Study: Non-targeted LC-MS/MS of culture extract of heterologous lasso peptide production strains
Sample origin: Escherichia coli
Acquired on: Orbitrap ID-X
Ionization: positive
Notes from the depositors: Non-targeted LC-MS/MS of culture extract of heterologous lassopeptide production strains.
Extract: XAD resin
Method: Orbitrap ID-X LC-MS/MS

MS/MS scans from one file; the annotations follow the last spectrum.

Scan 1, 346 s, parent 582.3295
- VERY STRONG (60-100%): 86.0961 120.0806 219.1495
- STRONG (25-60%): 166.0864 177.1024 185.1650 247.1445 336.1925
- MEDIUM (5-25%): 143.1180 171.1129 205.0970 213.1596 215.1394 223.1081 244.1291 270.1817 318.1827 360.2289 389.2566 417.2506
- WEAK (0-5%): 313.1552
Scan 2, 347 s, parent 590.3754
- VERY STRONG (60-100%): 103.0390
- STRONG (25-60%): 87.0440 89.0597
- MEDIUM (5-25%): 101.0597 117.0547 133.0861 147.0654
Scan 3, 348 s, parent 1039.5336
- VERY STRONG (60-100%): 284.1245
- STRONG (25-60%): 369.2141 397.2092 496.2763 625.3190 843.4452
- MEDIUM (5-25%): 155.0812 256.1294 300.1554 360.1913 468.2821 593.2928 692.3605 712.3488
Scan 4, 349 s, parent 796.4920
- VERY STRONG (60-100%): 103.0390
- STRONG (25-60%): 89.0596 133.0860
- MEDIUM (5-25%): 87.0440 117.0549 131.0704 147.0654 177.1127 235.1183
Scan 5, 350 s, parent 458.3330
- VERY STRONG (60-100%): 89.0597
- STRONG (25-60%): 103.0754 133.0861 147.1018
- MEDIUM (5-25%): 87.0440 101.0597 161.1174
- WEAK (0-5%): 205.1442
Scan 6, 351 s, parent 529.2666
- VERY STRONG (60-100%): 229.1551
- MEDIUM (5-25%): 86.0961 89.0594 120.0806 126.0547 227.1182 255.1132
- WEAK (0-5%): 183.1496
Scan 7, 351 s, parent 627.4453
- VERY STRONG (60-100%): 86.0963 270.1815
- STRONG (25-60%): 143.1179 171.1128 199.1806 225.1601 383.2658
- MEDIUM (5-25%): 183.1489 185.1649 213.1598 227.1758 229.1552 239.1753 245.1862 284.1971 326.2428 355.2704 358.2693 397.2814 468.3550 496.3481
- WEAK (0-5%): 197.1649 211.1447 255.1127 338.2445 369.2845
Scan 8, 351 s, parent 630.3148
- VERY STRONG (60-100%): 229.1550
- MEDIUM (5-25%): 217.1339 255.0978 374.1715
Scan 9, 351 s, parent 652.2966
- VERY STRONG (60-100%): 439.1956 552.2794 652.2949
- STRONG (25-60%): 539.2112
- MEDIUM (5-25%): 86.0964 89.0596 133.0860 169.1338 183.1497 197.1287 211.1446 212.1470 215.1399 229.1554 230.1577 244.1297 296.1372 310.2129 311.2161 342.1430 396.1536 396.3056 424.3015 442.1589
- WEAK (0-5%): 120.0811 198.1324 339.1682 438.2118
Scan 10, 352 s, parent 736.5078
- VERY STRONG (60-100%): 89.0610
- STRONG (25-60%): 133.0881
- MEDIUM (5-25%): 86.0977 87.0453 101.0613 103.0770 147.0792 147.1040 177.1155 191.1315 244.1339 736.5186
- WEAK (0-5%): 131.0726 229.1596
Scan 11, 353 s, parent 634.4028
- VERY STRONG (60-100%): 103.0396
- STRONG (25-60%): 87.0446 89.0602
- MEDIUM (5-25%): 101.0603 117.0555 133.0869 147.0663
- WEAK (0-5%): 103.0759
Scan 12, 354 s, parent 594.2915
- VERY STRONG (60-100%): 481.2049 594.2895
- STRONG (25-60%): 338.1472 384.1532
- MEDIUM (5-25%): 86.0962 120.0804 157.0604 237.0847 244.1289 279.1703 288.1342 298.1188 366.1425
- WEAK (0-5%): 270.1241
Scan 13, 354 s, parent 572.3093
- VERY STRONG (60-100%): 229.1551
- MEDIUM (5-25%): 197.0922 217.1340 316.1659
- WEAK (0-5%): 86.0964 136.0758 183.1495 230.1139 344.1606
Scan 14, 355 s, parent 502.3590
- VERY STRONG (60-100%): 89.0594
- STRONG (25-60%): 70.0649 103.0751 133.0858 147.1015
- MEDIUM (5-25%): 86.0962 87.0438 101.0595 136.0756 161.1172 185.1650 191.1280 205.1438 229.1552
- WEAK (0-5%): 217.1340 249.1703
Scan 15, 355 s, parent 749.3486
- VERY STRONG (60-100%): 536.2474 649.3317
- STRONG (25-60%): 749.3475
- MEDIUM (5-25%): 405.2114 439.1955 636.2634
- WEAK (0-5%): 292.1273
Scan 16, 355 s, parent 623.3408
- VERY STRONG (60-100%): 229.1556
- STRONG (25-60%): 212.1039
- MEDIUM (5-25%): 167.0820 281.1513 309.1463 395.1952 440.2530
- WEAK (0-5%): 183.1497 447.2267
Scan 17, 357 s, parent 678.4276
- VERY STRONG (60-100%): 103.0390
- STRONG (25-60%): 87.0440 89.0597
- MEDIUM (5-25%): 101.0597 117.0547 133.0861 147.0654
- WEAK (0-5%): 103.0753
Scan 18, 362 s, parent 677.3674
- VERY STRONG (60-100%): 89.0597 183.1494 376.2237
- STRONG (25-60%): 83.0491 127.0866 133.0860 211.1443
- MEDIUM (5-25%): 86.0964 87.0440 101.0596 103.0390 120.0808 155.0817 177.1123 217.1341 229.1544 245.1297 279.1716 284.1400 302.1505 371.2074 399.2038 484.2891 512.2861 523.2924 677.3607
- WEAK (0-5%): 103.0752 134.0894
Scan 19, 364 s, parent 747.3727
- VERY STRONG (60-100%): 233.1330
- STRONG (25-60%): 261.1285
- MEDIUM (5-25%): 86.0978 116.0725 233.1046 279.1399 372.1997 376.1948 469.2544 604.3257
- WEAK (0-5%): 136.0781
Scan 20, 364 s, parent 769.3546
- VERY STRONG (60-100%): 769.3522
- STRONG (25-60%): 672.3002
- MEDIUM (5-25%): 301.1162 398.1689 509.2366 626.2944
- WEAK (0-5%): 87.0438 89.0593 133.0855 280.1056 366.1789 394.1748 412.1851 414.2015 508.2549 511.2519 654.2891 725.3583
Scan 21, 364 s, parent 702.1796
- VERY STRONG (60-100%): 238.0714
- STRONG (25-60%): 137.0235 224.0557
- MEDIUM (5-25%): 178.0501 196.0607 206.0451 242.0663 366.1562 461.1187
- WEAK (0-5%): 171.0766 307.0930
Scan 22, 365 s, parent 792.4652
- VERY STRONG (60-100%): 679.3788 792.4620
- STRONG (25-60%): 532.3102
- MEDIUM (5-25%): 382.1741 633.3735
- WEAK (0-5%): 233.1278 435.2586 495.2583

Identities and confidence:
1 (582.3295): C31H44N5O6+; most likely C31H43N5O6 as [M+H]+. No structure assigned.
Peak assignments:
86.0961 = C5H12N+
120.0806 = C8H10N+
143.1180 = C7H15N2O+
166.0864 = C9H12NO2+
171.1129 = C8H15N2O2+
177.1024 = C10H13N2O+
185.1650 = C10H21N2O+
205.0970 = C11H13N2O2+
213.1596 = C11H21N2O2+
215.1394 = C10H19N2O3+
219.1495 = C13H19N2O+
223.1081 = C11H15N2O3+
244.1291 = C10H18N3O4+
247.1445 = C14H19N2O2+
270.1817 = C13H24N3O3+
313.1552 = C18H21N2O3+
336.1925 = C17H26N3O4+
360.2289 = C20H30N3O3+
417.2506 = C22H33N4O4+
2 (590.3754): C26H56NO13+; most likely C26H52O13 as [M+NH4]+. No structure assigned.
Candidates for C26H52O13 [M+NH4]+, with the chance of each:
COC(=O)COCCOCCOCCOCCOCCOCCOCCOCCOCCOCCOC(C)C, p=0.07
CC(C)(C)OC(=O)COCCOCCOCCOCCOCCOCCOCCOCCOCCOCCO, p=0.05
not listed, p=0.88
Peak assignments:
87.0440 = C4H7O2+
89.0597 = C4H9O2+
101.0597 = C5H9O2+
103.0390 = C4H7O3+
117.0547 = C5H9O3+
147.0654 = C6H11O4+
3 (1039.5336): No confident match or formula.
4 (796.4920): C35H74NO18+; most likely C35H70O18 as [M+NH4]+. No structure assigned.
Peak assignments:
87.0440 = C4H7O2+
89.0596 = C4H9O2+
103.0390 = C4H7O3+
117.0549 = C5H9O3+
131.0704 = C6H11O3+
147.0654 = C6H11O4+
177.1127 = C8H17O4+
235.1183 = C10H19O6+
5 (458.3330): C21H48NO9+; most likely C21H44O9 as [M+NH4]+. No structure assigned.
Peak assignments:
87.0440 = C4H7O2+
89.0597 = C4H9O2+
101.0597 = C5H9O2+
103.0754 = C5H11O2+
147.1018 = C7H15O3+
161.1174 = C8H17O3+
205.1442 = C10H21O4+
6 (529.2666): Composition C27H37N4O7+; not identified further.
Peak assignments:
86.0961 = C5H12N+
120.0806 = C8H10N+
126.0547 = C6H8NO2+
183.1496 = C10H19N2O+
227.1182 = C14H15N2O+
229.1551 = C11H21N2O3+
255.1132 = C15H15N2O2+
7 (627.4453): C31H59N6O7+; most likely C31H58N6O7 as [M+H]+. No structure assigned.
Peak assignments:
86.0963 = C5H12N+
143.1179 = C7H15N2O+
171.1128 = C8H15N2O2+
183.1489 = C10H19N2O+
185.1649 = C10H21N2O+
197.1649 = C11H21N2O+
199.1806 = C11H23N2O+
211.1447 = C11H19N2O2+
213.1598 = C11H21N2O2+
225.1601 = C12H21N2O2+
227.1758 = C12H23N2O2+
229.1552 = C11H21N2O3+
239.1753 = C13H23N2O2+
245.1862 = C12H25N2O3+
255.1127 = C15H15N2O2+
270.1815 = C13H24N3O3+
284.1971 = C14H26N3O3+
338.2445 = C18H32N3O3+
355.2704 = C18H35N4O3+
358.2693 = C18H36N3O4+
369.2845 = C19H37N4O3+
383.2658 = C19H35N4O4+
397.2814 = C20H37N4O4+
468.3550 = C24H46N5O4+
496.3481 = C25H46N5O5+
8 (630.3148): C31H44N5O9+; most likely C31H43N5O9 as [M+H]+. No structure assigned.
Peak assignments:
217.1339 = C13H17N2O+
229.1550 = C11H21N2O3+
255.0978 = C11H15N2O5+
374.1715 = C19H24N3O5+
9 (652.2966): C31H43N5NaO9+; most likely C31H43N5O9 as [M+Na]+. No structure assigned. Another ion of the same compound would help confirm this.
Peak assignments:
86.0964 = C5H12N+
120.0811 = C8H10N+
169.1338 = C9H17N2O+
183.1497 = C10H19N2O+
197.1287 = C10H17N2O2+
211.1446 = C11H19N2O2+
296.1372 = C15H19N3NaO2+
339.1682 = C18H24N2NaO3+
342.1430 = C16H21N3NaO4+
396.1536 = C19H23N3NaO5+
539.2112 = C25H32N4NaO8+
652.2949 = C31H43N5NaO9+ (precursor)
10 (736.5078): Unknown.
11 (634.4028): C28H60NO14+; most likely C28H56O14 as [M+NH4]+. No structure assigned. Class: Carboxylic acids and derivatives.
Candidates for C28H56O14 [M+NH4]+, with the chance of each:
CC(C)(C)OC(=O)COCCOCCOCCOCCOCCOCCOCCOCCOCCOCCOCCO, p=0.34
COC(=O)COCCOCCOCCOCCOCCOCCOCCOCCOCCOCCOCCOC(C)C, p=0.12
CCOCCOCCOCCOCCOCCOCCOCCOCCOCCOCCOCCOCCC(=O)OC, p=0.05
not listed, p=0.49
Peak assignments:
87.0446 = C4H7O2+
89.0602 = C4H9O2+
101.0603 = C5H9O2+
103.0396 = C4H7O3+
103.0759 = C5H11O2+
117.0555 = C5H9O3+
12 (594.2915): C29H41N5NaO7+; most likely C29H41N5O7 as [M+Na]+. No structure assigned.
Peak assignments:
86.0962 = C5H12N+
120.0804 = C8H10N+
157.0604 = C6H9N2O3+
237.0847 = C9H14N2NaO4+
244.1289 = C10H18N3O4+
270.1241 = C15H16N3O2+
279.1703 = C15H23N2O3+
288.1342 = C15H18N3O3+
298.1188 = C16H16N3O3+
481.2049 = C23H30N4NaO6+
594.2895 = C29H41N5NaO7+ (precursor)
13 (572.3093): C29H42N5O7+; most likely C29H41N5O7 as [M+H]+. No structure assigned.
Peak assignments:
86.0964 = C5H12N+
136.0758 = C8H10NO+
183.1495 = C10H19N2O+
197.0922 = C9H13N2O3+
217.1340 = C13H17N2O+
229.1551 = C11H21N2O3+
230.1139 = C9H16N3O4+
316.1659 = C17H22N3O3+
344.1606 = C18H22N3O4+
14 (502.3590): Composition C23H52NO10+; not identified further.
Peak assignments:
87.0438 = C4H7O2+
89.0594 = C4H9O2+
101.0595 = C5H9O2+
103.0751 = C5H11O2+
147.1015 = C7H15O3+
161.1172 = C8H17O3+
191.1280 = C9H19O4+
205.1438 = C10H21O4+
249.1703 = C12H25O5+
15 (749.3486): Unassigned.
16 (623.3408): C29H47N6O9+; most likely C29H46N6O9 as [M+H]+. No structure assigned.
Peak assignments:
167.0820 = C8H11N2O2+
183.1497 = C10H19N2O+
212.1039 = C9H14N3O3+
229.1556 = C11H21N2O3+
281.1513 = C15H17N6+
309.1463 = C16H17N6O+
447.2267 = C27H31N2O4+
17 (678.4276): C30H64NO15+; most likely C30H60O15 as [M+NH4]+. No structure assigned. Class: Carboxylic acids and derivatives.
Candidates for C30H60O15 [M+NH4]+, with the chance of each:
CC(C)(C)OC(=O)COCCOCCOCCOCCOCCOCCOCCOCCOCCOCCOCCOCCO, p=0.16
COC(=O)COCCOCCOCCOCCOCCOCCOCCOCCOCCOCCOCCOCCOC(C)C, p=0.08
not listed, p=0.76
Peak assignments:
87.0440 = C4H7O2+
89.0597 = C4H9O2+
101.0597 = C5H9O2+
103.0390 = C4H7O3+
103.0753 = C5H11O2+
117.0547 = C5H9O3+
147.0654 = C6H11O4+
18 (677.3674): C36H49N6O7+; most likely C36H48N6O7 as [M+H]+. No structure assigned.
Peak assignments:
83.0491 = C5H7O+
86.0964 = C5H12N+
87.0440 = C4H7O2+
101.0596 = C5H9O2+
103.0390 = C4H7O3+
103.0752 = C5H11O2+
120.0808 = C8H10N+
127.0866 = C6H11N2O+
155.0817 = C7H11N2O2+
183.1494 = C10H19N2O+
211.1443 = C11H19N2O2+
217.1341 = C13H17N2O+
229.1544 = C11H21N2O3+
279.1716 = C15H23N2O3+
284.1400 = C16H18N3O2+
302.1505 = C16H20N3O3+
376.2237 = C20H30N3O4+
399.2038 = C21H27N4O4+
512.2861 = C27H38N5O5+
523.2924 = C29H39N4O5+
677.3607 = C36H49N6O7+ (precursor)
19 (747.3727): C39H51N6O9+; most likely C39H50N6O9 as [M+H]+. No structure assigned.
Candidates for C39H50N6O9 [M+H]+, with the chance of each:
CC(C)CC(NC(=O)C(Cc1ccccc1)NC(=O)C1CCC(=O)N1)C(=O)N1CCCC1C(=O)NC(Cc1ccc(O)cc1)C(=O)N1CCCC1C(=O)O (in silico), p=0.18
not listed, p=0.82
Peak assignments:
233.1330 = C18H17+
261.1285 = C19H17O+
20 (769.3546): C39H50N6NaO9+; most likely C39H50N6O9 as [M+Na]+. No structure assigned.
Peak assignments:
87.0438 = C4H7O2+
280.1056 = C14H15N3NaO2+
398.1689 = C19H25N3NaO5+
626.2944 = C33H41N5NaO6+
654.2891 = C34H41N5NaO7+
769.3522 = C39H50N6NaO9+ (precursor)
21 (702.1796): C31H32N3O16+; most likely C31H31N3O16 as [M+H]+. No structure assigned. Class: Benzene and substituted derivatives.
Candidates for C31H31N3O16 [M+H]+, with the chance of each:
COC(=O)C(COC(=O)C(COC(=O)C(CO)NC(=O)c1cccc(O)c1O)NC(=O)c1cccc(O)c1O)NC(=O)c1cccc(O)c1O (in silico), p=0.22
not listed, p=0.78
Peak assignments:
137.0235 = C7H5O3+
171.0766 = C7H11N2O3+
178.0501 = C9H8NO3+
196.0607 = C9H10NO4+
206.0451 = C10H8NO4+
224.0557 = C10H10NO5+
238.0714 = C11H12NO5+
242.0663 = C10H12NO6+
307.0930 = C14H15N2O6+
366.1562 = C18H24NO7+
461.1187 = C21H21N2O10+
22 (792.4652): C40H63N7NaO8+; most likely C40H63N7O8 as [M+Na]+. No structure assigned.
Peak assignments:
233.1278 = C13H17N2O2+
792.4620 = C40H63N7NaO8+ (precursor)
